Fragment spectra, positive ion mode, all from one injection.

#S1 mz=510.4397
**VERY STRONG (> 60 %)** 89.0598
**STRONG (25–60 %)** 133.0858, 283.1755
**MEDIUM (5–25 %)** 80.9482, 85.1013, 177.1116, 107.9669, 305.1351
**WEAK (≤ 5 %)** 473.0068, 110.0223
Ion C27H60NO7+, likely [M+NH4]+ of C27H56O7; structure open. Likely class: Organooxygen compounds. It comes off at 696 s.
Peak formulas, by exact mass: 283.1755 C12H27O7+ | 85.1013 C6H13+
Structure candidates for C27H56O7 [M+NH4]+, most likely first: CCCCCCCCCCCCCCCOCCOCCOCCOCCOCCOCCO 50% | none of these 50%

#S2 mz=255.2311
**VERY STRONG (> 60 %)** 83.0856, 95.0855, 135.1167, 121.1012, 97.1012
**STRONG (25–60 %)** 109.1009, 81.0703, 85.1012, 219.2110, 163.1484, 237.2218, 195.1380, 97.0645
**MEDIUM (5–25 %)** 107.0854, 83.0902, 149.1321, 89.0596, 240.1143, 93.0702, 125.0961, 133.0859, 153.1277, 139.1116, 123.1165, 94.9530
Composition C16H31O2+; not identified further. Likely class: Fatty Acyls. It comes off at 609 s.
Peak formulas, by exact mass: 237.2218 C16H29O+ (H2O lost) | 219.2110 C16H27+ (2 H2O lost) | 153.1277 C10H17O+ | 139.1116 C9H15O+ | 135.1167 C10H15+ | 125.0961 C8H13O+ | 123.1165 C9H15+ | 121.1012 C9H13+ | 109.1009 C8H13+ | 107.0854 C8H11+ | 97.1012 C7H13+ | 97.0645 C6H9O+ | 95.0855 C7H11+ | 93.0702 C7H9+ | 85.1012 C6H13+ | 83.0856 C6H11+ | 81.0703 C6H9+

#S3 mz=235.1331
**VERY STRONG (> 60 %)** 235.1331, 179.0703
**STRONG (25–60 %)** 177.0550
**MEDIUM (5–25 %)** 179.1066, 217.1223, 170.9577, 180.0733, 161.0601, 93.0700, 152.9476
Composition C14H19O3+; not identified further. It comes off at 568 s.
Peak formulas, by exact mass: 235.1331 precursor | 217.1223 C14H17O2+ (H2O lost) | 179.1066 C11H15O2+ (C3H4O lost) | 179.0703 C10H11O3+ (C4H8 lost) | 177.0550 C10H9O3+ (C4H10 lost) | 161.0601 C10H9O2+ (C4H10O lost) | 93.0700 C7H9+

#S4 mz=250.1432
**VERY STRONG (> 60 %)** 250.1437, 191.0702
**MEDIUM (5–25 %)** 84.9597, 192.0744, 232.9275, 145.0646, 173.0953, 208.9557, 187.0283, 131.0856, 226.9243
Composition C14H20NO3+; not identified further. It comes off at 40 s.
Peak formulas, by exact mass: 250.1437 precursor | 191.0702 C11H11O3+ (C3H9N lost) | 173.0953 C12H13O+ (C2H7NO2 lost) | 145.0646 C10H9O+ | 131.0856 C10H11+

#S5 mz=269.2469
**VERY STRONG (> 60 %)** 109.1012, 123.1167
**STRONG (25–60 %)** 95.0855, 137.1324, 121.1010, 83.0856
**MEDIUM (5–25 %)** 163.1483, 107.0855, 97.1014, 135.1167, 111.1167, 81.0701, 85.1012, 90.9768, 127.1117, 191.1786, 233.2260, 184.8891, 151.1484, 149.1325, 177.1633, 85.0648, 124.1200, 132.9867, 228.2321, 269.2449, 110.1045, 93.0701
Ion C17H33O2+, likely [M+H]+ of C17H32O2; structure open. It comes off at 632 s.
Peak formulas, by exact mass: 269.2449 precursor | 233.2260 C17H29+ (2 H2O lost) | 191.1786 C14H23+ (C3H10O2 lost) | 151.1484 C11H19+ | 137.1324 C10H17+ | 135.1167 C10H15+ | 127.1117 C8H15O+ | 123.1167 C9H15+ | 121.1010 C9H13+ | 111.1167 C8H15+ | 109.1012 C8H13+ | 107.0855 C8H11+ | 97.1014 C7H13+ | 95.0855 C7H11+ | 93.0701 C7H9+ | 85.1012 C6H13+ | 85.0648 C5H9O+ | 83.0856 C6H11+ | 81.0701 C6H9+

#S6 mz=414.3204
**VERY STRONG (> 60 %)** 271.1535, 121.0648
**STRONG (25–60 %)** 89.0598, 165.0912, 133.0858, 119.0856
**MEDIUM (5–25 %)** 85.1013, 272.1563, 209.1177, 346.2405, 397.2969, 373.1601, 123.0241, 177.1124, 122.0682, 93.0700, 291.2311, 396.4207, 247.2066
Ion C23H44NO5+, likely [M+NH4]+ of C23H40O5; structure open. It comes off at 643 s.
Peak formulas, by exact mass: 397.2969 C23H41O5+ (NH3 lost) | 271.1535 C14H23O5+ | 209.1177 C12H17O3+ | 165.0912 C10H13O2+ | 121.0648 C8H9O+ | 119.0856 C9H11+ | 93.0700 C7H9+ | 85.1013 C6H13+
Structure candidates for C23H40O5 [M+NH4]+, most likely first: nonoxynol 4, CCCCCCCCCc1ccc(OCCOCCOCCOCCO)cc1 8% | CCCCCCC(C)(C)c1ccc(OCCOCCOCCOCCO)cc1 5% | none of these 87%

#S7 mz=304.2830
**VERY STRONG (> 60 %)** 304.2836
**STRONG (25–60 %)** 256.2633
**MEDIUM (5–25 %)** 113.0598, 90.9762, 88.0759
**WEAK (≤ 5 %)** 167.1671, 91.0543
Composition C17H38NO3+; not identified further. It comes off at 558 s.
Peak formulas, by exact mass: 304.2836 precursor | 256.2633 C16H34NO+ (CH4O2 lost) | 113.0598 C6H9O2+ | 91.0543 C7H7+ | 88.0759 C4H10NO+
Structure candidates for C17H37NO3 [M+H]+, most likely first: N,N-bis(2-hydroxyethyl)tridecan-1-amine oxide, CCCCCCCCCCCCC[N+]([O-])(CCO)CCO 14% | none of these 86%

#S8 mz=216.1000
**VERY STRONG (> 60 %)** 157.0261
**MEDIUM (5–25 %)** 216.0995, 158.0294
Composition C11H15NNaO2+; not identified further. This ion alone may not settle the call. It comes off at 38 s.
Peak formulas, by exact mass: 216.0995 precursor | 157.0261 C8H6NaO2+ (C3H9N lost)

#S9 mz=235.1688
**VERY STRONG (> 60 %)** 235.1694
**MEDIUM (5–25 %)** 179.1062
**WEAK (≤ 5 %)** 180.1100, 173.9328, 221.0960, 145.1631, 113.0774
Composition C15H23O2+; not identified further. It comes off at 4 s.
Peak formulas, by exact mass: 235.1694 precursor | 179.1062 C11H15O2+ (C4H8 lost)

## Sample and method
Acquired on: Q Exactive
Run details: run type: blank; method: positive mode
Project: Marine DOM Hawaii K-Bay Survey
Tags: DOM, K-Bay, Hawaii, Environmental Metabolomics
